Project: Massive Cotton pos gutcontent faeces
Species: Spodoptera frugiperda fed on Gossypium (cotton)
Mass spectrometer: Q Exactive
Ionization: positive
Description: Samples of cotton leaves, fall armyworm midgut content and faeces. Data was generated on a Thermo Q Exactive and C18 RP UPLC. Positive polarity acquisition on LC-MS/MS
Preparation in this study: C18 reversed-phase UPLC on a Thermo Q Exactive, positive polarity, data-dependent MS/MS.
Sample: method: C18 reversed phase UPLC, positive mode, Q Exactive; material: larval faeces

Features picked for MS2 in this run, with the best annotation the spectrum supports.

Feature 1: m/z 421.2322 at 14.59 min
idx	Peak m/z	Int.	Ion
1	421.2320	100	C18H39NaO7P+ precursor
2	321.1436	25	C12H27NaO6P+
3	146.9818	19	C2H5NaO4P+
4	221.0549	9	C6H15NaO5P+
5	203.0443	4	C6H13NaO4P+
6	57.0705	1
7	95.0161	1
8	209.0470	1
9	141.0883	1
10	76.9225	1
11	406.3938	1
12	195.1754	1
13	132.9622	1
14	107.8626	1
Identity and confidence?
Likely formula C18H39O7P ([M+Na]+, ion C18H39NaO7P+). Confidence 1.00.
Possible structures for C18H39O7P [M+Na]+ (probability): 0.17 Tri(butoxyethyl)phosphate, CCCCOCCOP(=O)(OCCOCCCC)OCCOCCCC; 0.83 other

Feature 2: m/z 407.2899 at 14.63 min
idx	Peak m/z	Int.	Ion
1	130.0500	100	C5H8NO3+
2	147.0763	49	C5H11N2O3+
3	129.0660	46	C5H9N2O2+
4	84.0449	30	C4H6NO+
5	83.0609	14	C4H7N2+
6	101.0714	11	C4H9N2O+
7	261.2213	11	C18H29O+
8	81.0704	5	C6H9+
9	93.0703	5	C7H9+
10	135.1168	5	C10H15+
11	95.0860	5	C7H11+
12	121.1014	4	C9H13+
13	102.0554	4	C4H8NO2+
14	79.0549	4	C6H7+
15	67.0549	3
16	243.2104	3
17	109.1016	3	C8H13+
18	149.1325	3	C11H17+
Which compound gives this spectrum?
[M+H]+ of FA 18:3 amide of glutamine, C23H38N2O4; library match, given at the level the spectrum supports.

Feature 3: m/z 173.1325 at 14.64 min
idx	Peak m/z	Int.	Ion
1	173.1325	100	C13H17+ precursor
2	131.0857	68	C10H11+ (C3H6 lost)
3	128.9509	11
4	131.9299	9
5	146.0633	8
6	146.9613	8
7	149.9405	8
8	98.9845	6
9	132.0474	3
10	57.0705	3	C4H9+
11	82.9347	3
12	85.0651	3
13	106.8656	2
14	55.9351	2
15	141.9831	2
16	58.9296	2
Which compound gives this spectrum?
Ion formula C13H17+; adduct and structure open. Confidence 0.91.

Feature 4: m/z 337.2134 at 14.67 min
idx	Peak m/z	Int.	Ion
1	337.2141	100	C18H34KO3+ precursor
2	81.0704	12	C6H9+
3	95.0860	9	C7H11+
4	67.0549	8	C5H7+
5	69.0706	7	C5H9+
6	193.0835	5
7	218.0884	5
8	83.0860	5	C6H11+
9	125.0211	5
10	109.1016	4	C8H13+
11	319.2244	4
12	107.0858	4	C8H11+
13	149.1328	3	C11H17+
14	57.0706	3	C4H9+
15	249.1826	3
16	133.1013	3	C10H13+
17	135.1173	3	C10H15+
18	97.1016	3	C7H13+
What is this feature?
Ion formula C18H34KO3+; adduct and structure open. Another ion of the same compound would help confirm this. Confidence 0.93.

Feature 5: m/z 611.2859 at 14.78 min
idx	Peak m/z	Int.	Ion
1	611.2861	100	C35H39N4O6+ precursor
2	567.2965	32	C34H39N4O4+ (CO2 lost)
3	538.2574	24	C32H34N4O4+•
4	465.2282	12
5	565.2807	8	C34H37N4O4+ (CH2O2 lost)
6	421.2384	8
7	494.2672	6
8	537.2495	5	C32H33N4O4+ (C3H6O2 lost)
9	451.2132	5
10	479.2438	5
11	551.2650	5	C33H35N4O4+ (C2H4O2 lost)
12	523.2341	3	C31H31N4O4+ (C4H8O2 lost)
13	466.2356	3	C26H32N3O5+
14	493.2599	2
15	407.2244	2
16	507.2764	2
17	435.2552	1	C29H31N4+
18	535.2698	1
Which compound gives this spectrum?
Likely formula C35H38N4O6 ([M+H]+, ion C35H39N4O6+). Likely class: Tetrapyrroles and derivatives. Confidence 0.97.
Possible structures for C35H38N4O6 [M+H]+ (probability): 0.06 CCC1=C(C)C2=NC1=CC1=NC(=C(CC(=O)OC)C3=NC(=CC4=NC(=C2)C(CC)=C4C)C(C)C3CCC(=O)O)C(C(=O)O)=C1C (in silico); 0.06 CCC1c2cc3[nH]c4c(c3C)C(=O)C(C(=O)O)c4c3nc(cc4[nH]c(cc(n2)C1C)c(C(C)=O)c4C)C(C)C3CCC(=O)OC; 0.88 other
